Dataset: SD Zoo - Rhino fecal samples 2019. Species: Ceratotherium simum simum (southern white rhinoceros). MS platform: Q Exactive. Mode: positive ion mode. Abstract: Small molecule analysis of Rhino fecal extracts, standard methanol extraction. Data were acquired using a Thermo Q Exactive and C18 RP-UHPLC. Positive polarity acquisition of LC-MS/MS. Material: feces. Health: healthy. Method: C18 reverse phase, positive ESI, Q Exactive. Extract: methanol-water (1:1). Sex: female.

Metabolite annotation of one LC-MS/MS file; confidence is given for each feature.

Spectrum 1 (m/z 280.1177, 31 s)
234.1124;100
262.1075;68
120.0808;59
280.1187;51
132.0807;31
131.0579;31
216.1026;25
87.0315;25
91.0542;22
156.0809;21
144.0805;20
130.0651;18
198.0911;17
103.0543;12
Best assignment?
Ion formula C14H18NO5+; adduct and structure open. Likely class: Carboxylic acids and derivatives. Confidence 0.99.
Peak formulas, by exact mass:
- 280.1187 precursor
- 262.1075 C14H16NO4+ (loss of H2O)
- 234.1124 C13H16NO3+ (loss of CH2O2)
- 216.1026 C13H14NO2+ (loss of CH2O2 + H2O)
- 198.0911 C13H12NO+ (loss of CH6O4)
- 156.0809 C11H10N+ (loss of C3H8O5)
- 144.0805 C10H10N+ (loss of C4H8O5)
- 132.0807 C9H10N+ (loss of C5H8O5)
- 130.0651 C9H8N+ (loss of C5H10O5)
- 120.0808 C8H10N+ (loss of C6H8O5)
- 103.0543 C8H7+ (loss of C6H11NO5)
- 91.0542 C7H7+ (loss of C7H11NO5)

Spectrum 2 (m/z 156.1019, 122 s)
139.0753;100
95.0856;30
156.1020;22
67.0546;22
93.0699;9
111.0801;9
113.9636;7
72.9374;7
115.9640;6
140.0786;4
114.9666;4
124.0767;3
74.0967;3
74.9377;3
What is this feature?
Ion formula C8H14NO2+; adduct and structure open. Confidence 0.99.
Peak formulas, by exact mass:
- 156.1020 precursor
- 139.0753 C8H11O2+ (loss of NH3)
- 111.0801 C7H11O+ (loss of CH3NO)
- 95.0856 C7H11+ (loss of CH3NO2)
- 93.0699 C7H9+ (loss of CH5NO2)
- 67.0546 C5H7+ (loss of C3H7NO2)

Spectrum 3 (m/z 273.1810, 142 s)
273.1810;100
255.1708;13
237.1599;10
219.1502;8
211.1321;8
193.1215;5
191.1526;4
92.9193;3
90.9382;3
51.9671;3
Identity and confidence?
Ion formula C13H25N2O4+; adduct and structure open. Confidence 0.99.
Peak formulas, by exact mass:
- 273.1810 precursor
- 255.1708 C13H23N2O3+ (loss of H2O)
- 237.1599 C13H21N2O2+ (loss of 2 H2O)
- 219.1502 C13H19N2O+ (loss of 3 H2O)
- 211.1321 C12H19O3+ (loss of CH6N2O)
- 193.1215 C12H17O2+ (loss of CH8N2O2)

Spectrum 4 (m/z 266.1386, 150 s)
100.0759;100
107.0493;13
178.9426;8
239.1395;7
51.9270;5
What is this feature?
Ion formula C14H20NO4+; adduct and structure open. Confidence 0.93.
Peak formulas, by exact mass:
- 107.0493 C7H7O+ (loss of C7H13NO3)
- 100.0759 C5H10NO+ (loss of C9H10O3)

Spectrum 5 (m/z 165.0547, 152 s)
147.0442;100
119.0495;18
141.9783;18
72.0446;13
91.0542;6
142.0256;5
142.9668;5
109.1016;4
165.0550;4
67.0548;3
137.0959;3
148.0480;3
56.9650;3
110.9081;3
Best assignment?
Ion formula C9H9O3+; adduct and structure open. Likely class: Cinnamic acids and derivatives. Confidence 1.00.
Peak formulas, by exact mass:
- 165.0550 precursor
- 147.0442 C9H7O2+ (loss of H2O)
- 119.0495 C8H7O+ (loss of CH2O2)
- 91.0542 C7H7+ (loss of C2H2O3)

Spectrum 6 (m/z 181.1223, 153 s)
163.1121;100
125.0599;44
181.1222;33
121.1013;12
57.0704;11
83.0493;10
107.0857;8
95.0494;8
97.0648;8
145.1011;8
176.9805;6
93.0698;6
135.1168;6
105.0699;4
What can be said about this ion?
C11H17O2+; most likely C11H16O2 as [M+H]+. No structure assigned. Confidence 0.94.
Peak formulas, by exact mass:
- 181.1222 precursor
- 163.1121 C11H15O+ (loss of H2O)
- 145.1011 C11H13+ (loss of 2 H2O)
- 135.1168 C10H15+ (loss of CH2O2)
- 125.0599 C7H9O2+ (loss of C4H8)
- 121.1013 C9H13+ (loss of C2H4O2)
- 107.0857 C8H11+ (loss of C3H6O2)
- 97.0648 C6H9O+ (loss of C5H8O)
- 95.0494 C6H7O+ (loss of C5H10O)
- 93.0698 C7H9+ (loss of C4H8O2)
- 83.0493 C5H7O+ (loss of C6H10O)
- 57.0704 C4H9+ (loss of C7H8O2)
Ranked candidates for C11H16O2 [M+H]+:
- 3-methyl-1-(7-oxabicyclo[2.2.1]heptan-2-yl)but-2-en-1-one, CC(C)=CC(=O)C1CC2CCC1O2, p=0.10
- 2,2-dimethyl-5,6,7,8-tetrahydro-3H-chromen-4-one, CC1(C)CC(=O)C2=C(CCCC2)O1, p=0.06
- CC(C)=CC(=O)CC1CCCC1=O (in silico), p=0.03
- not listed, p=0.81

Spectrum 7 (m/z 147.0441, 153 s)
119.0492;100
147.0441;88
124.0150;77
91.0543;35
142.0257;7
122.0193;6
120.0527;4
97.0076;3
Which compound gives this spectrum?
Ion formula C9H7O2+; adduct and structure open. Confidence 0.98.
Peak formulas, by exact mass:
- 147.0441 precursor
- 119.0492 C8H7O+ (loss of CO)
- 91.0543 C7H7+ (loss of C2O2)

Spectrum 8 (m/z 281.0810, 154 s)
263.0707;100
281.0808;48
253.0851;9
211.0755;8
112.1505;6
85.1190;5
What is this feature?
C17H13O4+; most likely C17H12O4 as [M+H]+. No structure assigned. Confidence 0.98.
Peak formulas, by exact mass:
- 281.0808 precursor
- 263.0707 C17H11O3+ (loss of H2O)
- 211.0755 C14H11O2+ (loss of C3H2O2)

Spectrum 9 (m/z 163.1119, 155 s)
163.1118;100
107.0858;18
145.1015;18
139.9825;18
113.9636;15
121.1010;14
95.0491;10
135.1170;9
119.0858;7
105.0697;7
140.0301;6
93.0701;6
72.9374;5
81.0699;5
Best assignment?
Ion formula C11H15O+; adduct and structure open. Confidence 0.99.
Peak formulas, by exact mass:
- 163.1118 precursor
- 145.1015 C11H13+ (loss of H2O)
- 135.1170 C10H15+ (loss of CO)
- 121.1010 C9H13+ (loss of C2H2O)
- 119.0858 C9H11+ (loss of C2H4O)
- 107.0858 C8H11+ (loss of C3H4O)
- 105.0697 C8H9+ (loss of C3H6O)
- 95.0491 C6H7O+ (loss of C5H8)
- 93.0701 C7H9+ (loss of C4H6O)
- 81.0699 C6H9+ (loss of C5H6O)

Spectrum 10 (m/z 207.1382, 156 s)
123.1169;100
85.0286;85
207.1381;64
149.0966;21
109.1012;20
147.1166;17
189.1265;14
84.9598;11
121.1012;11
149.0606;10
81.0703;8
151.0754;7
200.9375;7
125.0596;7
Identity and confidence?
Ion formula C13H19O2+; adduct and structure open. Confidence 1.00.
Peak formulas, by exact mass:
- 207.1381 precursor
- 151.0754 C9H11O2+ (loss of C4H8)
- 149.0966 C10H13O+ (loss of C3H6O)
- 149.0606 C9H9O2+ (loss of C4H10)
- 147.1166 C11H15+ (loss of C2H4O2)
- 125.0596 C7H9O2+ (loss of C6H10)
- 123.1169 C9H15+ (loss of C4H4O2)
- 121.1012 C9H13+ (loss of C4H6O2)
- 109.1012 C8H13+ (loss of C5H6O2)
- 85.0286 C4H5O2+ (loss of C9H14)
- 81.0703 C6H9+ (loss of C7H10O2)

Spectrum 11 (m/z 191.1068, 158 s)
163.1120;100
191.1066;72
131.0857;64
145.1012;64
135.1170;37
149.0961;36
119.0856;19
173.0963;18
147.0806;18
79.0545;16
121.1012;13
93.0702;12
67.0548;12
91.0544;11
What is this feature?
Ion formula C12H15O2+; adduct and structure open. Confidence 1.00.
Peak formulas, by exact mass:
- 191.1066 precursor
- 173.0963 C12H13O+ (loss of H2O)
- 163.1120 C11H15O+ (loss of CO)
- 149.0961 C10H13O+ (loss of C2H2O)
- 147.0806 C10H11O+ (loss of C2H4O)
- 145.1012 C11H13+ (loss of CH2O2)
- 135.1170 C10H15+ (loss of C2O2)
- 131.0857 C10H11+ (loss of C2H4O2)
- 121.1012 C9H13+ (loss of C3H2O2)
- 119.0856 C9H11+ (loss of C3H4O2)
- 93.0702 C7H9+ (loss of C5H6O2)
- 91.0544 C7H7+ (loss of C5H8O2)
- 79.0545 C6H7+ (loss of C6H8O2)
- 67.0548 C5H7+ (loss of C7H8O2)

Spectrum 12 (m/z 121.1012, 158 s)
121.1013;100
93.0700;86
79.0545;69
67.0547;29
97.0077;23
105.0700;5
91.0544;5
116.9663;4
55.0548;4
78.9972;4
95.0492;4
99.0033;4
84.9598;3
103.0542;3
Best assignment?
Ion formula C9H13+; adduct and structure open. Confidence 1.00.
Peak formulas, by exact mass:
- 121.1013 precursor
- 105.0700 C8H9+ (loss of CH4)
- 93.0700 C7H9+ (loss of C2H4)
- 91.0544 C7H7+ (loss of C2H6)
- 79.0545 C6H7+ (loss of C3H6)
- 67.0547 C5H7+ (loss of C4H6)
- 55.0548 C4H7+ (loss of C5H6)

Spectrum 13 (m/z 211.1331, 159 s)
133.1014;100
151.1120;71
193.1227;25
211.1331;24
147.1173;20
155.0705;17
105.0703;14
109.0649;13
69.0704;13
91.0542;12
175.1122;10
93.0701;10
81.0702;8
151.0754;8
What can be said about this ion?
Level 2: Jasmonic acid | C12H18O3 | [M+H]+ | CCC=CCC1C(=O)CCC1CC(=O)O. Belongs to Lipids and lipid-like molecules / Fatty Acyls.
Peak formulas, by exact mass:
- 211.1331 precursor
- 193.1227 C12H17O2+ (loss of H2O)
- 175.1122 C12H15O+ (loss of 2 H2O)
- 155.0705 C8H11O3+ (loss of C4H8)
- 151.1120 C10H15O+ (loss of C2H4O2)
- 151.0754 C9H11O2+ (loss of C3H8O)
- 147.1173 C11H15+ (loss of CH2O2 + H2O)
- 133.1014 C10H13+ (loss of C2H6O3)
- 109.0649 C7H9O+ (loss of C5H10O2)
- 105.0703 C8H9+ (loss of C4H10O3)
- 93.0701 C7H9+ (loss of C5H10O3)
- 91.0542 C7H7+ (loss of C5H12O3)
- 81.0702 C6H9+ (loss of C6H10O3)
- 69.0704 C5H9+ (loss of C7H10O3)

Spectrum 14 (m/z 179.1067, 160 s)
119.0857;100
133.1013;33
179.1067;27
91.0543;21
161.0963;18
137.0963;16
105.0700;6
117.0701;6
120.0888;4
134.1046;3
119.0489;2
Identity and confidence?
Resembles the [M+H-H2O]+ spectrum of 3-hydroxy-4,6-nonadienoic acid (CCC=CC=CC(O)CC(=O)O, m/z 153.0910); the precursor differs by +C2H2. That gives C11H15O2+. Likely change: C2H2 more (two carbons and a double bond). The link is tentative.
Peak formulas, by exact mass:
- 179.1067 precursor
- 161.0963 C11H13O+ (loss of H2O)
- 137.0963 C9H13O+ (loss of C2H2O)
- 133.1013 C10H13+ (loss of CH2O2)
- 119.0857 C9H11+ (loss of C2H4O2)
- 117.0701 C9H9+ (loss of C2H6O2)
- 105.0700 C8H9+ (loss of C3H6O2)
- 91.0543 C7H7+ (loss of C4H8O2)

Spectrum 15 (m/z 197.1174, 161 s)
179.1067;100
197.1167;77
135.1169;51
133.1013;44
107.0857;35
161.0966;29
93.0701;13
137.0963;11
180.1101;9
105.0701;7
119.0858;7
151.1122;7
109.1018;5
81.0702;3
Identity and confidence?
[M+H]+, C11H16O3, CC1(C)CC(O)CC2(C)OC(=O)C=C12, Loliolide [level 2]. Belongs to Benzofurans.
Peak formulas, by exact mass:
- 197.1167 precursor
- 179.1067 C11H15O2+ (loss of H2O)
- 161.0966 C11H13O+ (loss of 2 H2O)
- 151.1122 C10H15O+ (loss of CH2O2)
- 137.0963 C9H13O+ (loss of C2H4O2)
- 135.1169 C10H15+ (loss of CH2O3)
- 133.1013 C10H13+ (loss of CH2O2 + H2O)
- 119.0858 C9H11+ (loss of C2H6O3)
- 109.1018 C8H13+ (loss of C3H4O3)
- 107.0857 C8H11+ (loss of C3H6O3)
- 105.0701 C8H9+ (loss of C3H8O3)
- 93.0701 C7H9+ (loss of C4H8O3)
- 81.0702 C6H9+ (loss of C5H8O3)

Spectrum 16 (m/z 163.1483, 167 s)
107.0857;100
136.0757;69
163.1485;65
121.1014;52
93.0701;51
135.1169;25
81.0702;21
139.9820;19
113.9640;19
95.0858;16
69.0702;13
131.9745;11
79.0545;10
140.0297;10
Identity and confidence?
Ion formula C12H19+; adduct and structure open. Confidence 0.99.
Peak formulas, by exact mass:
- 163.1485 precursor
- 135.1169 C10H15+ (loss of C2H4)
- 121.1014 C9H13+ (loss of C3H6)
- 107.0857 C8H11+ (loss of C4H8)
- 95.0858 C7H11+ (loss of C5H8)
- 93.0701 C7H9+ (loss of C5H10)
- 81.0702 C6H9+ (loss of C6H10)
- 79.0545 C6H7+ (loss of C6H12)
- 69.0702 C5H9+ (loss of C7H10)

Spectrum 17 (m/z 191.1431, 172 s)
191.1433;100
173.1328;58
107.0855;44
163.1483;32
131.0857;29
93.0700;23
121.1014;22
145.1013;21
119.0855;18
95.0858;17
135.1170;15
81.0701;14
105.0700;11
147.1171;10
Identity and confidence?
Ion formula C13H19O+; adduct and structure open. Confidence 1.00.
Peak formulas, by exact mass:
- 191.1433 precursor
- 173.1328 C13H17+ (loss of H2O)
- 163.1483 C12H19+ (loss of CO)
- 147.1171 C11H15+ (loss of C2H4O)
- 145.1013 C11H13+ (loss of C2H6O)
- 135.1170 C10H15+ (loss of C3H4O)
- 131.0857 C10H11+ (loss of C3H8O)
- 121.1014 C9H13+ (loss of C4H6O)
- 119.0855 C9H11+ (loss of C4H8O)
- 107.0855 C8H11+ (loss of C5H8O)
- 105.0700 C8H9+ (loss of C5H10O)
- 95.0858 C7H11+ (loss of C6H8O)
- 93.0700 C7H9+ (loss of C6H10O)
- 81.0701 C6H9+ (loss of C7H10O)

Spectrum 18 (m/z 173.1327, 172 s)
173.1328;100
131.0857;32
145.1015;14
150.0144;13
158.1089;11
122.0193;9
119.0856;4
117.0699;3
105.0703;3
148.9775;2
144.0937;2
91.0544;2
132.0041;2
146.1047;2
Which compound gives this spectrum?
Ion formula C13H17+; adduct and structure open. Confidence 1.00.
Peak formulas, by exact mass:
- 173.1328 precursor
- 158.1089 C12H14+•
- 145.1015 C11H13+ (loss of C2H4)
- 131.0857 C10H11+ (loss of C3H6)
- 119.0856 C9H11+ (loss of C4H6)
- 117.0699 C9H9+ (loss of C4H8)
- 105.0703 C8H9+ (loss of C5H8)
- 91.0544 C7H7+ (loss of C6H10)
Ranked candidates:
- 4,6,7-trimethyl-1,2,3,4-tetrahydronaphthalen-1-ol, Cc1cc2c(cc1C)C(O)CCC2C as [M+H-H2O]+, p=0.10
- 2,2,4,7-tetramethyl-1,3-dihydroinden-1-ol, Cc1ccc(C)c2c1CC(C)(C)C2O as [M+H-H2O]+, p=0.04
- 1,1,6-Trimethyl-1,2-dihydronaphthalene, Cc1ccc2c(c1)C=CCC2(C)C as [M+H]+, p=0.03
- not listed, p=0.83

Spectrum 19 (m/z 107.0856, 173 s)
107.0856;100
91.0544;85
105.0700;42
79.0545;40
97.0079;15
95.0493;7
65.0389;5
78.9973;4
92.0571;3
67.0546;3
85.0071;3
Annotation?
Ion formula C8H11+; adduct and structure open. Confidence 1.00.
Peak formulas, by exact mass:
- 107.0856 precursor
- 91.0544 C7H7+ (loss of CH4)
- 79.0545 C6H7+ (loss of C2H4)
- 65.0389 C5H5+ (loss of C3H6)

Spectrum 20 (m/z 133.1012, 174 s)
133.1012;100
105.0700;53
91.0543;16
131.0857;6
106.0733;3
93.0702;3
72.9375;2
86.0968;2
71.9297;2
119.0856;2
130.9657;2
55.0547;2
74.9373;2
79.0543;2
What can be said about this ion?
Ion formula C10H13+; adduct and structure open. Confidence 1.00.
Peak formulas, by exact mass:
- 133.1012 precursor
- 105.0700 C8H9+ (loss of C2H4)
- 93.0702 C7H9+ (loss of C3H4)
- 91.0543 C7H7+ (loss of C3H6)

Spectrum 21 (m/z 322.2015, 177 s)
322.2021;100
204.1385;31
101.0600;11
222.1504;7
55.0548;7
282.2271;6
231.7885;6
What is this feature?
Ion formula C18H28NO4+; adduct and structure open. Confidence 1.00.
Peak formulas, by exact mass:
- 322.2021 precursor
- 204.1385 C13H18NO+ (loss of C5H10O3)
- 101.0600 C5H9O2+
- 55.0548 C4H7+

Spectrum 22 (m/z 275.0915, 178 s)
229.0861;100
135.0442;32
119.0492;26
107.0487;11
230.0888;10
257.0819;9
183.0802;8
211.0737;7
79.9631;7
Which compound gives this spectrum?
C15H15O5+; most likely C15H14O5 as [M+H]+. No structure assigned. Likely class: Stilbenes. Confidence 0.97.
Peak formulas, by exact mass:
- 257.0819 C15H13O4+ (loss of H2O)
- 229.0861 C14H13O3+ (loss of CH2O2)
- 183.0802 C13H11O+ (loss of C2H4O4)
- 135.0442 C8H7O2+ (loss of C7H8O3)
- 119.0492 C8H7O+ (loss of C7H8O4)
- 107.0487 C7H7O+ (loss of C8H8O4)

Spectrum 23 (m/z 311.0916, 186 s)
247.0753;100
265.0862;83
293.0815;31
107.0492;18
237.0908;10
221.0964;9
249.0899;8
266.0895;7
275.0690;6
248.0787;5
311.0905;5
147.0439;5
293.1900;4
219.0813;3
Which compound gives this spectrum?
Ion formula C18H15O5+; adduct and structure open. Confidence 1.00.
Peak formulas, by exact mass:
- 311.0905 precursor
- 293.0815 C18H13O4+ (loss of H2O)
- 265.0862 C17H13O3+ (loss of CH2O2)
- 247.0753 C17H11O2+ (loss of CH2O2 + H2O)
- 237.0908 C16H13O2+ (loss of C2H2O3)
- 221.0964 C16H13O+ (loss of C2H2O4)
- 147.0439 C9H7O2+ (loss of C9H8O3)
- 107.0492 C7H7O+

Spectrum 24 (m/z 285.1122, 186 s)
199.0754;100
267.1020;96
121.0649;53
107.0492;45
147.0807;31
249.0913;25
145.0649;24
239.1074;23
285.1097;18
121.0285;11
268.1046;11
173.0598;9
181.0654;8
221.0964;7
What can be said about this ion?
C17H17O4+; most likely C17H16O4 as [M+H]+. No structure assigned. Confidence 0.96.
Peak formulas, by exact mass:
- 285.1097 precursor
- 267.1020 C17H15O3+ (loss of H2O)
- 249.0913 C17H13O2+ (loss of 2 H2O)
- 239.1074 C16H15O2+ (loss of CH2O2)
- 221.0964 C16H13O+ (loss of CH2O2 + H2O)
- 199.0754 C13H11O2+ (loss of C4H6O2)
- 181.0654 C13H9O+ (loss of C4H8O3)
- 173.0598 C11H9O2+ (loss of C6H8O2)
- 147.0807 C10H11O+ (loss of C7H6O3)
- 145.0649 C10H9O+ (loss of C7H8O3)
- 121.0649 C8H9O+ (loss of C9H8O3)
- 121.0285 C7H5O2+ (loss of C10H12O2)
- 107.0492 C7H7O+ (loss of C10H10O3)

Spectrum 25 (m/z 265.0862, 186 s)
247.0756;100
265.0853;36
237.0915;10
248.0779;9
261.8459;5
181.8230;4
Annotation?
Ion formula C17H13O3+; adduct and structure open. Confidence 1.00.
Peak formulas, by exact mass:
- 265.0853 precursor
- 247.0756 C17H11O2+ (loss of H2O)
- 237.0915 C16H13O2+ (loss of CO)

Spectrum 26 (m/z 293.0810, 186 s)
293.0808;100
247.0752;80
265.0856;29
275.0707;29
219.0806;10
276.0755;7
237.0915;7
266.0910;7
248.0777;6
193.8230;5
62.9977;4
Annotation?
Ion formula C18H13O4+; adduct and structure open. Confidence 1.00.
Peak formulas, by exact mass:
- 293.0808 precursor
- 275.0707 C18H11O3+ (loss of H2O)
- 265.0856 C17H13O3+ (loss of CO)
- 247.0752 C17H11O2+ (loss of CH2O2)
- 237.0915 C16H13O2+ (loss of C2O2)
- 219.0806 C16H11O+ (loss of C2H2O3)

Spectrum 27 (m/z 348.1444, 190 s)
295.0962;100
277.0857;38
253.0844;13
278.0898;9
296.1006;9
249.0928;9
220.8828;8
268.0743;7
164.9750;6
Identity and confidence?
C18H22NO6+; most likely C18H18O6 as [M+NH4]+. No structure assigned. Confidence 0.96.
Peak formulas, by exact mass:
- 295.0962 C18H15O4+ (loss of 2 H2O + NH3)
- 277.0857 C18H13O3+ (loss of H9NO3)
Ranked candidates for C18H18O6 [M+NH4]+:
- O=C(O)CCc1ccc(Oc2cc(CCC(=O)O)ccc2O)cc1, p=0.09
- O=C(O)CCc1ccc(O)c(-c2cc(CCC(=O)O)ccc2O)c1, p=0.08
- O=C(O)CC(c1cccc(O)c1)C(CC(=O)O)c1cccc(O)c1 (in silico), p=0.03
- not listed, p=0.80

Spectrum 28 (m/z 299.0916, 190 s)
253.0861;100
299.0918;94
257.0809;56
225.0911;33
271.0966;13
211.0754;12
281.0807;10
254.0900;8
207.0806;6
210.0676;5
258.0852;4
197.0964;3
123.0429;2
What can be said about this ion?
Ion formula C17H15O5+; adduct and structure open. Confidence 1.00.
Peak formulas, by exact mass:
- 299.0918 precursor
- 281.0807 C17H13O4+ (loss of H2O)
- 271.0966 C16H15O4+ (loss of CO)
- 257.0809 C15H13O4+ (loss of C2H2O)
- 253.0861 C16H13O3+ (loss of CH2O2)
- 225.0911 C15H13O2+ (loss of C2H2O3)
- 211.0754 C14H11O2+ (loss of C3H4O3)
- 207.0806 C15H11O+ (loss of C2H4O4)

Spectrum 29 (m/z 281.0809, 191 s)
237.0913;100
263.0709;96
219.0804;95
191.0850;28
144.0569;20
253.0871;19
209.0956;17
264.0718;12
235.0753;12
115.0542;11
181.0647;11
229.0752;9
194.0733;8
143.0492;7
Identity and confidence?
Ion formula C17H13O4+; adduct and structure open. Likely class: Naphthalenes. Confidence 1.00.
Peak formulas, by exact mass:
- 263.0709 C17H11O3+ (loss of H2O)
- 253.0871 C16H13O3+ (loss of CO)
- 237.0913 C16H13O2+ (loss of CO2)
- 235.0753 C16H11O2+ (loss of CH2O2)
- 219.0804 C16H11O+ (loss of CH2O3)
- 209.0956 C15H13O+ (loss of C2O3)
- 191.0850 C15H11+ (loss of C2H2O4)
- 181.0647 C13H9O+ (loss of C4H4O3)
- 144.0569 C10H8O+•
- 143.0492 C10H7O+ (loss of C7H6O3)
- 115.0542 C9H7+ (loss of C8H6O4)

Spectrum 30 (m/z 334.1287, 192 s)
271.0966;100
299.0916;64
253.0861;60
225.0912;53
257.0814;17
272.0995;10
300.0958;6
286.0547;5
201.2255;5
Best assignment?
Ion formula C17H20NO6+; adduct and structure open. Confidence 1.00.
Peak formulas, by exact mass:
- 299.0916 C17H15O5+ (loss of H2O + NH3)
- 271.0966 C16H15O4+ (loss of CH5NO2)
- 257.0814 C15H13O4+ (loss of C2H7NO2)
- 253.0861 C16H13O3+ (loss of CH7NO3)
- 225.0912 C15H13O2+ (loss of C2H7NO4)

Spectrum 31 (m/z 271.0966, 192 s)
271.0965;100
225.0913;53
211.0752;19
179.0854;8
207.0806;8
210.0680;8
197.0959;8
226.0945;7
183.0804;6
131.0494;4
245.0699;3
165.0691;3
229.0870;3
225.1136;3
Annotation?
Ion formula C16H15O4+; adduct and structure open. Confidence 1.00.
Peak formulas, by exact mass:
- 271.0965 precursor
- 229.0870 C14H13O3+ (loss of C2H2O)
- 225.0913 C15H13O2+ (loss of CH2O2)
- 211.0752 C14H11O2+ (loss of C2H4O2)
- 210.0680 C14H10O2+•
- 207.0806 C15H11O+ (loss of CH2O2 + H2O)
- 197.0959 C14H13O+ (loss of C2H2O3)
- 183.0804 C13H11O+ (loss of C3H4O3)
- 179.0854 C14H11+ (loss of C2H4O4)
- 165.0691 C13H9+ (loss of C3H6O4)
- 131.0494 C9H7O+ (loss of C7H8O3)

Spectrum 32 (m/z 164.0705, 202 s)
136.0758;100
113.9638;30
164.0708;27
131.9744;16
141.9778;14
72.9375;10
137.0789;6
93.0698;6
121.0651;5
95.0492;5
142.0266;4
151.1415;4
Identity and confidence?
Ion formula C9H10NO2+; adduct and structure open. Confidence 0.98.
Peak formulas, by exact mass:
- 164.0708 precursor
- 136.0758 C8H10NO+ (loss of CO)
- 121.0651 C8H9O+ (loss of HNCO)
- 95.0492 C6H7O+ (loss of C3H3NO)
- 93.0698 C7H9+ (loss of C2HNO2)
Ranked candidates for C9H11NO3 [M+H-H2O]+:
- Tyrosine, NC(Cc1ccc(O)cc1)C(=O)O, p=0.15
- 2-(2-imino-6-oxocyclohexylidene)propanoic acid, CC(C(=O)O)=C1C(=N)CCCC1=O, p=0.05
- CC(=O)c1c(CO)cnc(C)c1O, p=0.04
- 3-Hydroxyphenylalanine, NC(Cc1cccc(O)c1)C(=O)O, p=0.03
- not listed, p=0.73

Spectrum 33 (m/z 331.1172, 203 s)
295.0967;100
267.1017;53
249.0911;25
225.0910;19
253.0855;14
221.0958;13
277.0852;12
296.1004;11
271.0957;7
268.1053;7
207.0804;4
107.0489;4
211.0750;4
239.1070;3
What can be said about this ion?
C18H19O6+; most likely C18H18O6 as [M+H]+. No structure assigned. Confidence 0.91.
Peak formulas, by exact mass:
- 295.0967 C18H15O4+ (loss of 2 H2O)
- 277.0852 C18H13O3+ (loss of 3 H2O)
- 271.0957 C16H15O4+ (loss of C2H4O2)
- 267.1017 C17H15O3+ (loss of CH2O2 + H2O)
- 253.0855 C16H13O3+ (loss of C2H6O3)
- 249.0911 C17H13O2+ (loss of CH6O4)
- 225.0910 C15H13O2+ (loss of C3H6O4)
- 221.0958 C16H13O+ (loss of C2H6O5)
- 207.0804 C15H11O+ (loss of C3H8O5)
- 107.0489 C7H7O+
Ranked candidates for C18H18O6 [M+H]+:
- O=C(O)CCc1ccc(O)c(-c2cc(CCC(=O)O)ccc2O)c1, p=0.26
- O=C(O)CCc1ccc(Oc2cc(CCC(=O)O)ccc2O)cc1, p=0.08
- not listed, p=0.66
